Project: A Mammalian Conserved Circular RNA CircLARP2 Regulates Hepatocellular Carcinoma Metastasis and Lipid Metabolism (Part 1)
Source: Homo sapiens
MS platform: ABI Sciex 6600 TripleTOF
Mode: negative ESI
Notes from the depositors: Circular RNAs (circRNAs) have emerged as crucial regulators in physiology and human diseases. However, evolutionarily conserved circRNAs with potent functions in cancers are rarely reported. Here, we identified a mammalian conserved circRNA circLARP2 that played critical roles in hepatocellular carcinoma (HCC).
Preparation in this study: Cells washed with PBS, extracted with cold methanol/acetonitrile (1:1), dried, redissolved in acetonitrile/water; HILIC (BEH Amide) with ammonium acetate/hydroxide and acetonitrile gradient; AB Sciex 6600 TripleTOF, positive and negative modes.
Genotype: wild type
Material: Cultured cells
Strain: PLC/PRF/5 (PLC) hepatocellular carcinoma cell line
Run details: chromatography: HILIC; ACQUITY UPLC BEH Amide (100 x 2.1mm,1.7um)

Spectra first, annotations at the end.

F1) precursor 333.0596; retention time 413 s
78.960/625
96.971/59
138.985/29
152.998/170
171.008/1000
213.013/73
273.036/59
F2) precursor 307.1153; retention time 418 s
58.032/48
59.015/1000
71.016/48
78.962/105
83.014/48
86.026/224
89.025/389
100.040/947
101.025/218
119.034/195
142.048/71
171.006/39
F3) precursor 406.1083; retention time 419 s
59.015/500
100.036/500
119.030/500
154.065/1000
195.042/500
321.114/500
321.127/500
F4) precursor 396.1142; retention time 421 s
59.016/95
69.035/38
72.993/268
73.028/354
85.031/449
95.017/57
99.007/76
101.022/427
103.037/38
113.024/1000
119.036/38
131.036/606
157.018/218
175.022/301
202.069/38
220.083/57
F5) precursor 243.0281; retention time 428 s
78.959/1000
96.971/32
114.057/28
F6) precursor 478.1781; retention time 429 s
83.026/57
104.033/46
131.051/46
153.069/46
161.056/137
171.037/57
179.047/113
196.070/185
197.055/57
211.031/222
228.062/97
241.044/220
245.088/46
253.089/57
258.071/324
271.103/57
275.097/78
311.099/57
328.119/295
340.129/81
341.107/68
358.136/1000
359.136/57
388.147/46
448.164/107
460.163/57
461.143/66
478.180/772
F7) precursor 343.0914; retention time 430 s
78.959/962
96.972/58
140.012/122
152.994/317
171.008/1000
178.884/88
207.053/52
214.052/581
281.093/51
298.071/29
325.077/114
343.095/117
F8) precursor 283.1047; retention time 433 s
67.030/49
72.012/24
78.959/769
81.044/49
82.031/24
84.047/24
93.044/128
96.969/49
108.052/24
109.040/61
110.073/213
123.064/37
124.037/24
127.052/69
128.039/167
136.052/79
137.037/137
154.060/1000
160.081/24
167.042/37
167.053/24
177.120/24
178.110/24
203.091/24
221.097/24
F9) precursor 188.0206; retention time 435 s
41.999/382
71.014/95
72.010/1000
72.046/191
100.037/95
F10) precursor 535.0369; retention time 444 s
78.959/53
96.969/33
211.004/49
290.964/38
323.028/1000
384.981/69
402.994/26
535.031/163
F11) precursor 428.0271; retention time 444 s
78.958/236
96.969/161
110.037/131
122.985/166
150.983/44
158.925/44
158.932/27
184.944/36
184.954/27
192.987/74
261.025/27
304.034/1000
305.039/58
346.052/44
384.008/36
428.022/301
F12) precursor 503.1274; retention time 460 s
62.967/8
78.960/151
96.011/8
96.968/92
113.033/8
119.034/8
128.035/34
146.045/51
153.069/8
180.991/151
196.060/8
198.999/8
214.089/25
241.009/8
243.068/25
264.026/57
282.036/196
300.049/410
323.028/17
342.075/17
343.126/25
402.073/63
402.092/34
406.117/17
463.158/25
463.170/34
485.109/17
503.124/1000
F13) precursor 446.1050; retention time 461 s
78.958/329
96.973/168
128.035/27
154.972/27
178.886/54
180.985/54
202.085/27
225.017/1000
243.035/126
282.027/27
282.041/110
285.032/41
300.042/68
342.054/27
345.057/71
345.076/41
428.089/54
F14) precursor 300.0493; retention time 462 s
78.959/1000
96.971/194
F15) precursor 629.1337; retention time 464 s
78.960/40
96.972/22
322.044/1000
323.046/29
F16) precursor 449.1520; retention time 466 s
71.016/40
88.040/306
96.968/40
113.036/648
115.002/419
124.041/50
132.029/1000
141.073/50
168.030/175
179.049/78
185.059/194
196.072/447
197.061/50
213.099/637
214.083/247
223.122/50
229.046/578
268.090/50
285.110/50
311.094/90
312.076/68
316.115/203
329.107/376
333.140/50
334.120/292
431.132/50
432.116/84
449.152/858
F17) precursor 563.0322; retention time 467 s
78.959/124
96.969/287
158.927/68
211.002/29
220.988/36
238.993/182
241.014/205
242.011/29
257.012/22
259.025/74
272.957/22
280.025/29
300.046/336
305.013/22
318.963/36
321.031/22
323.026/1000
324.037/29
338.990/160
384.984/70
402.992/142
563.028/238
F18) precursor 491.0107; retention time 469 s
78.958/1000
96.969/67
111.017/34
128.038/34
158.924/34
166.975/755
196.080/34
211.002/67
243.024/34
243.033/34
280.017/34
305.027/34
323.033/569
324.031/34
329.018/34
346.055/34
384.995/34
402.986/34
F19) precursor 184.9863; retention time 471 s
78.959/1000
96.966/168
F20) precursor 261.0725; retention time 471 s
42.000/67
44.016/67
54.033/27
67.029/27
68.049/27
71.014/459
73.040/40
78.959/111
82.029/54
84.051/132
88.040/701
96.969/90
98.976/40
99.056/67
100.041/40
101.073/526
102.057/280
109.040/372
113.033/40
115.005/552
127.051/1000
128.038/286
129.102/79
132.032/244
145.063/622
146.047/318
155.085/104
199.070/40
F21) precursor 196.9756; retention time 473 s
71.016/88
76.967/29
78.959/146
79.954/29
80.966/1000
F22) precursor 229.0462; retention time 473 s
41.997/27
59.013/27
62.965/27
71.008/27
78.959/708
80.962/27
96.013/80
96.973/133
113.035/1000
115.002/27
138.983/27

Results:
F1 (333.0596): C9H18O11P-; most likely C9H19O11P as [M-H]-. No structure assigned. Estimated probability 0.92.
Possible structures for C9H19O11P [M-H]- (probability): Glycerylphosphoinositol, O=P(O)(OCC(O)CO)OC1C(O)C(O)C(O)C(O)C1O, p=10%; O=P(O)(OCC(O)CO)OC1OC(CO)C(O)C(O)C1O, p=3%; not listed, p=87%
F2 (307.1153): C11H19N2O8-; most likely C11H20N2O8 as [M-H]-. No structure assigned. Estimated probability 0.91.
Possible structures for C11H20N2O8 [M-H]- (probability): Tn Antigen, CC(=O)NC1C(OCC(N)C(=O)O)OC(CO)C(O)C1O, p=25%; not listed, p=75%
F3 (406.1083): Best formula C16H20F3N3O4S as [M-H]-; not identified further.
F4 (396.1142): C14H22NO12-; most likely C14H23NO12 as [M-H]-. No structure assigned.
F5 (243.0281): C6H12O8P-; most likely C6H13O8P as [M-H]-. No structure assigned.
F6 (478.1781): C17H28N5O11-; most likely C17H29N5O11 as [M-H]-. No structure assigned. Estimated probability 0.95.
F7 (343.0914): C10H20N2O9P-; most likely C10H21N2O9P as [M-H]-. No structure assigned. Estimated probability 0.97.
Possible structures for C10H21N2O9P [M-H]- (probability): NC(CCC(=O)NCCOP(=O)(O)OCC(O)CO)C(=O)O (in silico), p=20%; NC(=O)CCC(NCCOP(=O)(O)OCC(O)CO)C(=O)O (in silico), p=3%; not listed, p=77%
F8 (283.1047): C11H15N4O5-; most likely C11H16N4O5 as [M-H]-. No structure assigned. Class: Carboxylic acids and derivatives.
Possible structures for C11H16N4O5 [M-H]- (probability): gamma-Glu-His, NC(CCC(=O)NC(Cc1cnc[nH]1)C(=O)O)C(=O)O, p=50%; not listed, p=50%
F9 (188.0206): C6H6NO6-; most likely C6H7NO6 as [M-H]-. No structure assigned. Estimated probability 0.96.
Possible structures for C6H7NO6 [M-H]- (probability): O=CC(=O)NC(CC(=O)O)C(=O)O (in silico), p=6%; 2-(carboxymethylimino)butanedioic acid, O=C(O)CN=C(CC(=O)O)C(=O)O, p=4%; azetidine-1,2,4-tricarboxylic acid, O=C(O)C1CC(C(=O)O)N1C(=O)O, p=4%; azetidine-2,3,4-tricarboxylic acid, O=C(O)C1NC(C(=O)O)C1C(=O)O, p=3%; not listed, p=83%
F10 (535.0369): Composition C14H21N2O16P2-; not identified further. Estimated probability 1.00.
F11 (428.0271): C11H16N3O11P2-; most likely C11H17N3O11P2 as [M-H]-. No structure assigned. Estimated probability 0.94.
Possible structures for C11H17N3O11P2 [M-H]- (probability): C=COP(=O)(O)OP(=O)(O)OCC1OC(n2ccc(N)nc2=O)C(O)C1O (in silico), p=22%; not listed, p=78%
F12 (503.1274): C16H28N2O14P-; most likely C16H29N2O14P as [M-H]-. No structure assigned. Estimated probability 0.92.
Possible structures for C16H29N2O14P [M-H]- (probability): diacetylchitobiose-6'-phosphate, CC(=O)NC1C(O)OC(CO)C(OC2OC(COP(=O)(O)O)C(O)C(O)C2NC(C)=O)C1O, p=8%; alpha-ManpAc-(1-P-6)-ManpAc, CC(=O)NC1C(O)OC(COP(=O)(O)OC2OC(CO)C(O)C(O)C2NC(C)=O)C(O)C1O, p=5%; not listed, p=87%
F13 (446.1050): C14H25NO13P-; most likely C14H26NO13P as [M-H]-. No structure assigned.
F14 (300.0493): Composition C8H15NO9P-; not identified further. Class: Organooxygen compounds. May be an in-source fragment. Estimated probability 1.00.
F15 (629.1337): C20H30N4O17P-; most likely C20H31N4O17P as [M-H]-. No structure assigned.
Possible structures for C20H31N4O17P [M-H]- (probability): CMP-N-glycoloyl-beta-neuraminic acid, Nc1ccn(C2OC(COP(=O)(O)OC3(C(=O)O)CC(O)C(NC(=O)CO)C(C(O)C(O)CO)O3)C(O)C2O)c(=O)n1, p=49%; Nc1ccn(C2OC(COP(=O)(O)OCC(O)C(O)C3OC(O)(C(=O)O)CC(O)C3NC(=O)CO)C(O)C2O)c(=O)n1, p=4%; CC(=O)NC1C(O)CC(OOP(=O)(O)OCC2OC(n3ccc(N)nc3=O)C(O)C2O)(C(=O)O)OC1C(O)C(O)CO, p=3%; not listed, p=44%
F16 (449.1520): C16H25N4O11-; most likely C16H26N4O11 as [M-H]-. No structure assigned. Estimated probability 0.99.
Possible structures for C16H26N4O11 [M-H]- (probability): CC(=O)NC1C(NC(=O)CC(N)C(=O)NC(CC(=O)O)C(=O)O)OC(CO)C(O)C1O (in silico), p=12%; not listed, p=88%
F17 (563.0322): Composition C15H21N2O17P2-; not identified further. Estimated probability 0.98.
F18 (491.0107): Level 3: related to the [M-H]- ion of UDP-xylose, O=c1ccn(C2OC(COP(=O)(O)OP(=O)(O)OC3OCC(O)C(O)C3O)C(O)C2O)c(=O)[nH]1, with -C2H4O (-44.0262 Da). Ion C12H17N2O15P2-, neutral C12H18N2O15P2. The scaffold is a hypothesis.
F19 (184.9863): C3H6O7P-; most likely C3H7O7P as [M-H]-. No structure assigned.
Possible structures for C3H7O7P [M-H]- (probability): 3-phosphoglyceric acid, O=C(O)C(O)COP(=O)(O)O, p=30%; 2-phosphoglyceric acid, O=C(O)C(CO)OP(=O)(O)O, p=25%; phosphono 2,3-dihydroxypropanoate, O=C(OP(=O)(O)O)C(O)CO, p=7%; not listed, p=38%
F20 (261.0725): C9H13N2O7-; most likely C9H14N2O7 as [M-H]-. No structure assigned.
Possible structures for C9H14N2O7 [M-H]- (probability): NC(CCC(=O)O)C(=O)NC(CC(=O)O)C(=O)O, p=40%; Glutamylaspartate, NC(CCC(=O)NC(CC(=O)O)C(=O)O)C(=O)O, p=11%; not listed, p=49%
F21 (196.9756): C4H5O7S-; most likely C4H6O7S as [M-H]-. No structure assigned.
Possible structures for C4H6O7S [M-H]- (probability): Sulfosuccinic acid, O=C(O)CC(C(=O)O)S(=O)(=O)O, p=47%; not listed, p=53%
F22 (229.0462): Composition C8H9N2O6-; not identified further. May be an in-source fragment.
